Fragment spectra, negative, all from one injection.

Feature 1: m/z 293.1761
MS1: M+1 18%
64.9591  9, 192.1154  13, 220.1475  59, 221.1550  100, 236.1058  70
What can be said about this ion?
The ion is best explained as C17H25O4-. Elutes at 847 s. CE 77.
Annotated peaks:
  192.1154 = C12H16O2-•
  220.1475 = C14H20O2-•
  221.1550 = C14H21O2- loss of C3H4O2
  236.1058 = C13H16O4-•

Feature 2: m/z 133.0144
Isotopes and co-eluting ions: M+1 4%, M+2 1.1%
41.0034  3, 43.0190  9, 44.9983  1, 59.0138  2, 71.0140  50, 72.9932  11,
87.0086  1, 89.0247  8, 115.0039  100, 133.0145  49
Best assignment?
Putatively Malic acid (C4H6O5, [M-H]-): O=C(O)CC(O)C(=O)O. Compound class: Organic acids and derivatives > Hydroxy acids and derivatives. Elutes at 857 s. CE 77.
Annotated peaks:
  41.0034 = C2HO- loss of C2H4O4
  43.0190 = C2H3O- loss of C2H2O4
  44.9983 = CHO2- loss of C3H4O3
  59.0138 = C2H3O2- acetate or sugar cross-ring ion
  71.0140 = C3H3O2- loss of CH2O3
  72.9932 = C2HO3- loss of C2H4O2
  87.0086 = C3H3O3- loss of CH2O2
  89.0247 = C3H5O3- loss of CO2
  115.0039 = C4H3O4- loss of H2O
  133.0145 = C4H5O5- (precursor)

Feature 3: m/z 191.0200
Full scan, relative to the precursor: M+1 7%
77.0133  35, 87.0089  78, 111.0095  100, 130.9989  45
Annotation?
Composition C6H7O7-; not identified further. Elutes at 845 s. CE 77.
Annotated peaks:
  87.0089 = C3H3O3-
  111.0095 = C5H3O3- loss of CH4O4
  130.9989 = C4H3O5- loss of C2H4O2

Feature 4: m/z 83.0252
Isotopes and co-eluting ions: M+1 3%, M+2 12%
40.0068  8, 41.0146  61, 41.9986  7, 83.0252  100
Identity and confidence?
Likely formula C3H4N2O ([M-H]-, ion C3H3N2O-). Elutes at 857 s. CE 77.
Possible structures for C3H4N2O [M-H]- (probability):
  N-cyanoacetamide, CC(=O)NC#N: 32%
  none of these: 68%
Annotated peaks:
  41.9986 = CNO- loss of C2H3N
  83.0252 = C3H3N2O- (precursor)

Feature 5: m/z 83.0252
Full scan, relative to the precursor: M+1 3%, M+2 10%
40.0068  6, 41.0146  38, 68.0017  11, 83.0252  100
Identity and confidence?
Likely formula C3H4N2O ([M-H]-, ion C3H3N2O-). Elutes at 842 s. CE 77.
Possible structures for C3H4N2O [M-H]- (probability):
  N-cyanoacetamide, CC(=O)NC#N: 43%
  none of these: 57%
Annotated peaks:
  68.0017 = C2N2O-•
  83.0252 = C3H3N2O- (precursor)

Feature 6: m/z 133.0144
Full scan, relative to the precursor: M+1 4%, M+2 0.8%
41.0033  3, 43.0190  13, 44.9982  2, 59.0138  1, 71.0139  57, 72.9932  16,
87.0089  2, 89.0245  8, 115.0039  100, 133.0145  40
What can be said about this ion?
Neutral formula C4H6O5 ([M-H]-); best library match Malic acid, SMILES O=C(O)CC(O)C(=O)O. Compound class: Hydroxy acids and derivatives. Elutes at 837 s. CE 77.
Annotated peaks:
  41.0033 = C2HO- loss of C2H4O4
  43.0190 = C2H3O- loss of C2H2O4
  44.9982 = CHO2- loss of C3H4O3
  59.0138 = C2H3O2- acetate or sugar cross-ring ion
  71.0139 = C3H3O2- loss of CH2O3
  72.9932 = C2HO3- loss of C2H4O2
  87.0089 = C3H3O3- loss of CH2O2
  89.0245 = C3H5O3- loss of CO2
  115.0039 = C4H3O4- loss of H2O
  133.0145 = C4H5O5- (precursor)

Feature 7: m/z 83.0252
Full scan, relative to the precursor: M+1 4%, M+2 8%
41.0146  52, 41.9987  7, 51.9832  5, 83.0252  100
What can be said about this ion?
Composition C3H3N2O-; not identified further. Elutes at 834 s. CE 77.
Possible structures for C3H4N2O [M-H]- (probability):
  1,3-Dihydroimidazol-2-one, O=c1[nH]cc[nH]1: 28%
  Cyanoacetamide, N#CCC(N)=O: 5%
  4H-1,3-oxazol-5-imine, N=C1CN=CO1: 4%
  none of these: 63%
Annotated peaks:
  41.9987 = CNO- loss of C2H3N
  83.0252 = C3H3N2O- (precursor)

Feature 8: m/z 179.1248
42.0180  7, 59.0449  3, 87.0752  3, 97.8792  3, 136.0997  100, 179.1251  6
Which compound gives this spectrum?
Unknown. Elutes at 851 s. CE 77.

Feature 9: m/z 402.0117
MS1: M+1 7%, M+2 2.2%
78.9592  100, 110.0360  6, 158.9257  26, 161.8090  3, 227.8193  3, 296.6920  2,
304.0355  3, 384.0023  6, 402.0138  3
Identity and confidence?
Putatively Cytidine 5'-diphosphate (C9H15N3O11P2, [M-H]-): N=c1ccn(C2OC(COP(=O)(O)OP(=O)(O)O)C(O)C2O)c(O)n1. Elutes at 850 s. CE 77.
Annotated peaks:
  78.9592 = O3P- metaphosphate
  110.0360 = C4H4N3O- (*n1ccc(=N)nc1O)
  402.0138 = C9H14N3O11P2- (precursor)

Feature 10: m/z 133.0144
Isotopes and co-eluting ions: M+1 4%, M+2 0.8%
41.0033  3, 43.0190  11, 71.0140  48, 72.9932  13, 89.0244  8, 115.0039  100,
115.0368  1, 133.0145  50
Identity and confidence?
[M-H]- of Malic acid (C4H6O5); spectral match. O=C(O)CC(O)C(=O)O. Elutes at 860 s. CE 77.
Annotated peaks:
  41.0033 = C2HO- loss of C2H4O4
  43.0190 = C2H3O- loss of C2H2O4
  71.0140 = C3H3O2- loss of CH2O3
  72.9932 = C2HO3- loss of C2H4O2
  89.0244 = C3H5O3- loss of CO2
  115.0039 = C4H3O4- loss of H2O
  133.0145 = C4H5O5- (precursor)

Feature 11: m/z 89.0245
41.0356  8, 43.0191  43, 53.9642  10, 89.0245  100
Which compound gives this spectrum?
Composition C3H5O3-; not identified further. Elutes at 840 s. CE 77.
Annotated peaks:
  43.0191 = C2H3O- loss of CH2O2
  89.0245 = C3H5O3- (precursor)

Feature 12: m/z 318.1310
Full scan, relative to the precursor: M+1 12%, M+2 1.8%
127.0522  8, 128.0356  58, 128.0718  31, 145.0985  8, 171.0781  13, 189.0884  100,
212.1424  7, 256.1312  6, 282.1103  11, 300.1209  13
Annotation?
Composition C12H20N3O7-; not identified further. Likely class: Carboxylic acids and derivatives. Elutes at 836 s. CE 77.
Annotated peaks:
  127.0522 = C5H7N2O2-
  128.0356 = C5H6NO3-
  128.0718 = C6H10NO2-
  145.0985 = C6H13N2O2-
  171.0781 = C7H11N2O3-
  189.0884 = C7H13N2O4-
  256.1312 = C11H18N3O4- loss of CH2O3
  282.1103 = C12H16N3O5- loss of 2 H2O
  300.1209 = C12H18N3O6- loss of H2O

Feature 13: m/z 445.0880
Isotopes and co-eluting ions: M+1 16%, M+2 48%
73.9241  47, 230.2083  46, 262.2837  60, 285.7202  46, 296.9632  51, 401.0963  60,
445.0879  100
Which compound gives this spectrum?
Unknown. Elutes at 837 s. CE 77.

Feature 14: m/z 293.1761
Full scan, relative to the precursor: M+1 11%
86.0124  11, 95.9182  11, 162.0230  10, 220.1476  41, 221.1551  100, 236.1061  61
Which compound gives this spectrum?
Level 4: C17H25O4-. Elutes at 839 s. CE 77.
Annotated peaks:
  220.1476 = C14H20O2-•
  221.1551 = C14H21O2- loss of C3H4O2
  236.1061 = C13H16O4-•

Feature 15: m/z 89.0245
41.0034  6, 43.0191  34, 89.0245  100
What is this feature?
Composition C3H5O3-; not identified further. Elutes at 847 s. CE 77.
Annotated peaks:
  41.0034 = C2HO- loss of CH4O2
  43.0191 = C2H3O- loss of CH2O2
  89.0245 = C3H5O3- (precursor)

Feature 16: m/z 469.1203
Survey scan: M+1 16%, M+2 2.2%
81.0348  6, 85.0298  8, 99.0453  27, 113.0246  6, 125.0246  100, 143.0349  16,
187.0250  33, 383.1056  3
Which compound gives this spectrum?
Best ion formula, uncertain: C17H25O15-. Likely class: Organooxygen compounds. Elutes at 837 s. CE 77.
Annotated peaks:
  81.0348 = C5H5O-
  85.0298 = C4H5O2-
  99.0453 = C5H7O2-
  113.0246 = C5H5O3-
  125.0246 = C6H5O3-
  143.0349 = C6H7O4-
  187.0250 = C7H7O6-

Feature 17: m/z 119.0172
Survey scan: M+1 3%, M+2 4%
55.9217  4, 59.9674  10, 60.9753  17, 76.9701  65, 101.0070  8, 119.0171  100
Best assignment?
Best ion formula, uncertain: C4H7O2S-. Likely class: Sulfonyls. Elutes at 858 s. CE 77.
Annotated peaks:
  60.9753 = CHOS- loss of C3H6O
  76.9701 = CHO2S- loss of C3H6
  101.0070 = C4H5OS- loss of H2O
  119.0171 = C4H7O2S- (precursor)

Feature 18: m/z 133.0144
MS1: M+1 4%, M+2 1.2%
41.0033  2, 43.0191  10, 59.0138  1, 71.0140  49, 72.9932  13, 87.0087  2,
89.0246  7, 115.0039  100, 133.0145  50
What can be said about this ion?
[M-H]- of Malic acid (C4H6O5); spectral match. OC(CC(=O)O)C(=O)O. (Hydroxy acids and derivatives). Elutes at 848 s. CE 77.
Annotated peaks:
  41.0033 = C2HO- loss of C2H4O4
  43.0191 = C2H3O- loss of C2H2O4
  59.0138 = C2H3O2- acetate or sugar cross-ring ion
  71.0140 = C3H3O2- loss of CH2O3
  72.9932 = C2HO3- loss of C2H4O2
  87.0087 = C3H3O3- loss of CH2O2
  89.0246 = C3H5O3- loss of CO2
  115.0039 = C4H3O4- loss of H2O
  133.0145 = C4H5O5- (precursor)

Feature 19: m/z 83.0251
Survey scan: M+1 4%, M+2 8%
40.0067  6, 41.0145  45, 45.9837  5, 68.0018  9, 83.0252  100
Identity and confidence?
Likely formula C3H4N2O ([M-H]-, ion C3H3N2O-). Elutes at 846 s. CE 77.
Possible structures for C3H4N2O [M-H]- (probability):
  N-cyanoacetamide, CC(=O)NC#N: 43%
  none of these: 57%
Annotated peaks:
  68.0018 = C2N2O-•
  83.0252 = C3H3N2O- (precursor)

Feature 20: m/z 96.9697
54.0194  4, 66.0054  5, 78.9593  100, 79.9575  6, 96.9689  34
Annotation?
Composition H2O4P-; not identified further. Possibly formed in the source. Elutes at 859 s. CE 77.
Annotated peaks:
  78.9593 = O3P- loss of H2O
  96.9689 = H2O4P- (precursor)

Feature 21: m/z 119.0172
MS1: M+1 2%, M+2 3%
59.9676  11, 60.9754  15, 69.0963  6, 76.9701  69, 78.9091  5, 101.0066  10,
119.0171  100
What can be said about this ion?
Best ion formula, uncertain: C4H7O2S-. Likely class: Sulfonyls. Elutes at 851 s. CE 77.
Annotated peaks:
  60.9754 = CHOS- loss of C3H6O
  76.9701 = CHO2S- loss of C3H6
  101.0066 = C4H5OS- loss of H2O
  119.0171 = C4H7O2S- (precursor)

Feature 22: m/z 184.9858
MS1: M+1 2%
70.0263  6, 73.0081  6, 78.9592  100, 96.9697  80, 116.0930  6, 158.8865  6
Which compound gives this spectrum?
Likely formula C3H7O7P ([M-H]-, ion C3H6O7P-). Elutes at 863 s. CE 77.
Possible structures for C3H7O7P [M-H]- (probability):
  3-phosphoglyceric acid, O=C(O)C(O)COP(=O)(O)O: 16%
  2-phosphoglyceric acid, O=C(O)C(CO)OP(=O)(O)O: 9%
  none of these: 75%
Annotated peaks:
  78.9592 = O3P-
  96.9697 = H2O4P- loss of C3H4O3

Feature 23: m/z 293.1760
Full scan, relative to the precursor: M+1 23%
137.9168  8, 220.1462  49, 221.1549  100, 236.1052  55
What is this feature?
Likely formula C17H26O4 ([M-H]-, ion C17H25O4-). Elutes at 843 s. CE 77.
Possible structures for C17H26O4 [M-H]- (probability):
  CC(C)(C)C1=CC(O)(CCC(=O)O)C=C(C(C)(C)C)C1=O: 36%
  CCOC(=O)C1=CC(O)(C(C)(C)C)C(=O)C(C(C)(C)C)=C1: 4%
  (3,5-ditert-butyl-4-hydroxyphenyl) 3-hydroxypropanoate, CC(C)(C)c1cc(OC(=O)CCO)cc(C(C)(C)C)c1O: 4%
  none of these: 56%
Annotated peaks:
  220.1462 = C14H20O2-•
  221.1549 = C14H21O2- loss of C3H4O2
  236.1052 = C13H16O4-•

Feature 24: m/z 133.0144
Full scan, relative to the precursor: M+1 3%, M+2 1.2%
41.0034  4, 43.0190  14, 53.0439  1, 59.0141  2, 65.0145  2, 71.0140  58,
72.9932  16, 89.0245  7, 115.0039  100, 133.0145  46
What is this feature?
Malic acid, C4H6O5, [M-H]-, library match (level 2). SMILES O=C(O)CC(O)C(=O)O. (Hydroxy acids and derivatives). Elutes at 831 s. CE 77.
Annotated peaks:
  41.0034 = C2HO- loss of C2H4O4
  43.0190 = C2H3O- loss of C2H2O4
  59.0141 = C2H3O2- acetate or sugar cross-ring ion
  71.0140 = C3H3O2- loss of CH2O3
  72.9932 = C2HO3- loss of C2H4O2
  89.0245 = C3H5O3- loss of CO2
  115.0039 = C4H3O4- loss of H2O
  133.0145 = C4H5O5- (precursor)

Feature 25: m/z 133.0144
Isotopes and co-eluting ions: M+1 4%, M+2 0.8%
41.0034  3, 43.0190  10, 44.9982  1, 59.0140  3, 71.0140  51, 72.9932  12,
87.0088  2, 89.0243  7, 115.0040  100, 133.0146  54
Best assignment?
Level 2: Malic acid | C4H6O5 | [M-H]- | O=C(O)CC(O)C(=O)O. Compound class: Hydroxy acids and derivatives. Elutes at 851 s. CE 77.
Annotated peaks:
  41.0034 = C2HO- loss of C2H4O4
  43.0190 = C2H3O- loss of C2H2O4
  44.9982 = CHO2- loss of C3H4O3
  59.0140 = C2H3O2- acetate or sugar cross-ring ion
  71.0140 = C3H3O2- loss of CH2O3
  72.9932 = C2HO3- loss of C2H4O2
  87.0088 = C3H3O3- loss of CH2O2
  89.0243 = C3H5O3- loss of CO2
  115.0040 = C4H3O4- loss of H2O
  133.0146 = C4H5O5- (precursor)

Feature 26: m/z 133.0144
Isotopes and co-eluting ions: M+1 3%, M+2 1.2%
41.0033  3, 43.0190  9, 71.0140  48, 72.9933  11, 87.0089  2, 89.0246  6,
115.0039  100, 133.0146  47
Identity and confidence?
[M-H]- of Malic acid (C4H6O5); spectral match. O=C(O)CC(O)C(=O)O. Elutes at 854 s. CE 77.
Annotated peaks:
  41.0033 = C2HO- loss of C2H4O4
  43.0190 = C2H3O- loss of C2H2O4
  71.0140 = C3H3O2- loss of CH2O3
  72.9933 = C2HO3- loss of C2H4O2
  87.0089 = C3H3O3- loss of CH2O2
  89.0246 = C3H5O3- loss of CO2
  115.0039 = C4H3O4- loss of H2O
  133.0146 = C4H5O5- (precursor)

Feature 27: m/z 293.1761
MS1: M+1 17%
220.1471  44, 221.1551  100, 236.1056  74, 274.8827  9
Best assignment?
Likely formula C17H26O4 ([M-H]-, ion C17H25O4-). Elutes at 865 s. CE 77.
Possible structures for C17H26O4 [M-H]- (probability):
  CC(C)(C)C1=CC(O)(CCC(=O)O)C=C(C(C)(C)C)C1=O: 36%
  CCOC(=O)C1=CC(O)(C(C)(C)C)C(=O)C(C(C)(C)C)=C1: 4%
  (3,5-ditert-butyl-4-hydroxyphenyl) 3-hydroxypropanoate, CC(C)(C)c1cc(OC(=O)CCO)cc(C(C)(C)C)c1O: 4%
  none of these: 56%
Annotated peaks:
  220.1471 = C14H20O2-•
  221.1551 = C14H21O2- loss of C3H4O2
  236.1056 = C13H16O4-•

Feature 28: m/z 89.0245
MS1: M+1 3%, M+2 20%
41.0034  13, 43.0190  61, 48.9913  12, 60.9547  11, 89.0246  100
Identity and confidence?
Composition C3H5O3-; not identified further. Elutes at 866 s. CE 77.
Annotated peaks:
  41.0034 = C2HO- loss of CH4O2
  43.0190 = C2H3O- loss of CH2O2
  89.0246 = C3H5O3- (precursor)

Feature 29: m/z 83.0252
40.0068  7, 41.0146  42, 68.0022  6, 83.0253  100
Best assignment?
Likely formula C3H4N2O ([M-H]-, ion C3H3N2O-). Elutes at 838 s. CE 77.
Possible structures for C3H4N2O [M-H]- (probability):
  N-cyanoacetamide, CC(=O)NC#N: 43%
  none of these: 57%
Annotated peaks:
  68.0022 = C2N2O-•
  83.0253 = C3H3N2O- (precursor)

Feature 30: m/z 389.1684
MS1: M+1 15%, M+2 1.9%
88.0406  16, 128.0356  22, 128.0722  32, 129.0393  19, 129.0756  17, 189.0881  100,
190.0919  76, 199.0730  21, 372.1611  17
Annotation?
Composition C15H25N4O8-; not identified further. Elutes at 834 s. CE 77.
Annotated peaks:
  88.0406 = C3H6NO2-
  128.0356 = C5H6NO3-
  128.0722 = C6H10NO2-
  189.0881 = C7H13N2O4-
  199.0730 = C8H11N2O4-

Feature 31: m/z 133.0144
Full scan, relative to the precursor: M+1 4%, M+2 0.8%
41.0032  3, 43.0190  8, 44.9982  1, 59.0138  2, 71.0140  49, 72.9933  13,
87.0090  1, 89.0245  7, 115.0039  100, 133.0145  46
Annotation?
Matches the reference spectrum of Malic acid. Formula C4H6O5, ion [M-H]-, structure O=C(O)CC(O)C(=O)O. Elutes at 844 s. CE 77.
Annotated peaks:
  41.0032 = C2HO- loss of C2H4O4
  43.0190 = C2H3O- loss of C2H2O4
  44.9982 = CHO2- loss of C3H4O3
  59.0138 = C2H3O2- acetate or sugar cross-ring ion
  71.0140 = C3H3O2- loss of CH2O3
  72.9933 = C2HO3- loss of C2H4O2
  87.0090 = C3H3O3- loss of CH2O2
  89.0245 = C3H5O3- loss of CO2
  115.0039 = C4H3O4- loss of H2O
  133.0145 = C4H5O5- (precursor)

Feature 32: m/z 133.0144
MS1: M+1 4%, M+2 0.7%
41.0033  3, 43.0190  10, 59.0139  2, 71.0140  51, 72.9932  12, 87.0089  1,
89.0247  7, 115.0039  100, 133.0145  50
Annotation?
[M-H]- of Malic acid (C4H6O5); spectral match. O=C(O)CC(O)C(=O)O. Class: Organic acids and derivatives > Hydroxy acids and derivatives. Elutes at 834 s. CE 77.
Annotated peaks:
  41.0033 = C2HO- loss of C2H4O4
  43.0190 = C2H3O- loss of C2H2O4
  59.0139 = C2H3O2- acetate or sugar cross-ring ion
  71.0140 = C3H3O2- loss of CH2O3
  72.9932 = C2HO3- loss of C2H4O2
  87.0089 = C3H3O3- loss of CH2O2
  89.0247 = C3H5O3- loss of CO2
  115.0039 = C4H3O4- loss of H2O
  133.0145 = C4H5O5- (precursor)

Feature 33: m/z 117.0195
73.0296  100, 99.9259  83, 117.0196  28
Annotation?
Composition C4H5O4-; not identified further. Elutes at 857 s. CE 77.
Annotated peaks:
  73.0296 = C3H5O2- loss of CO2
  117.0196 = C4H5O4- (precursor)

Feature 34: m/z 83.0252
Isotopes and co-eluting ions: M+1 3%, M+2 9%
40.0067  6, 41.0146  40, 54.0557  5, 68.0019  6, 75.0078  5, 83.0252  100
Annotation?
Likely formula C3H4N2O ([M-H]-, ion C3H3N2O-). Elutes at 864 s. CE 77.
Possible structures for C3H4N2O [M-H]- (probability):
  N-cyanoacetamide, CC(=O)NC#N: 43%
  none of these: 57%
Annotated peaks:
  68.0019 = C2N2O-•
  83.0252 = C3H3N2O- (precursor)

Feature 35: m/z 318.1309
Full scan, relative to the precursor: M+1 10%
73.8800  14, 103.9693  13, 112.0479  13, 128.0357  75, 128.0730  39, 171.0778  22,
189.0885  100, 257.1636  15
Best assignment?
Composition C12H20N3O7-; not identified further. Elutes at 840 s. CE 77.
Annotated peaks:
  128.0357 = C5H6NO3-
  171.0778 = C7H11N2O3-
  189.0885 = C7H13N2O4-

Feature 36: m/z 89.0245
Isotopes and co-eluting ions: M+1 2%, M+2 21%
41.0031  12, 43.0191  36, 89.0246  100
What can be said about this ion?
Composition C3H5O3-; not identified further. Elutes at 832 s. CE 77.
Annotated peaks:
  41.0031 = C2HO- loss of CH4O2
  43.0191 = C2H3O- loss of CH2O2
  89.0246 = C3H5O3- (precursor)

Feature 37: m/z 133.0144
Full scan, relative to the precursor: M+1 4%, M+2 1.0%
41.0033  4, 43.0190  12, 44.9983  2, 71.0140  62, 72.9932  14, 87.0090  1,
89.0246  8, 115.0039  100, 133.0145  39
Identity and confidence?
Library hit: Malic acid; C4H6O5; [M-H]-; C(O)(CC(=O)O)C(=O)O. Elutes at 864 s. CE 77.
Annotated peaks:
  41.0033 = C2HO- loss of C2H4O4
  43.0190 = C2H3O- loss of C2H2O4
  44.9983 = CHO2- loss of C3H4O3
  71.0140 = C3H3O2- loss of CH2O3
  72.9932 = C2HO3- loss of C2H4O2
  87.0090 = C3H3O3- loss of CH2O2
  89.0246 = C3H5O3- loss of CO2
  115.0039 = C4H3O4- loss of H2O
  133.0145 = C4H5O5- (precursor)

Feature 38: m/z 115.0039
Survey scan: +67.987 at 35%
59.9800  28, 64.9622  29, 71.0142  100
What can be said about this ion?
Likely formula C4H4O4 ([M-H]-, ion C4H3O4-). Elutes at 851 s. CE 77.
Possible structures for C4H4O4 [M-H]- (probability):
  Fumaric acid, O=C(O)C=CC(=O)O: 48%
  2-methyl-3-oxooxirane-2-carboxylic acid, CC1(C(=O)O)OC1=O: 6%
  3-hydroxy-4-oxobut-2-enoic acid, O=CC(O)=CC(=O)O: 5%
  none of these: 41%
Annotated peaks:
  71.0142 = C3H3O2- loss of CO2

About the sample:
Instrument: Thermo Orbitrap Exploris 240
Preparation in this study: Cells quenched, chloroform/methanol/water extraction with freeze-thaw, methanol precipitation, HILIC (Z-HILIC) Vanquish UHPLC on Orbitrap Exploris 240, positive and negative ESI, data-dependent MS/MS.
Run type: pooled QC
Run details: material: Bacterial cells
Data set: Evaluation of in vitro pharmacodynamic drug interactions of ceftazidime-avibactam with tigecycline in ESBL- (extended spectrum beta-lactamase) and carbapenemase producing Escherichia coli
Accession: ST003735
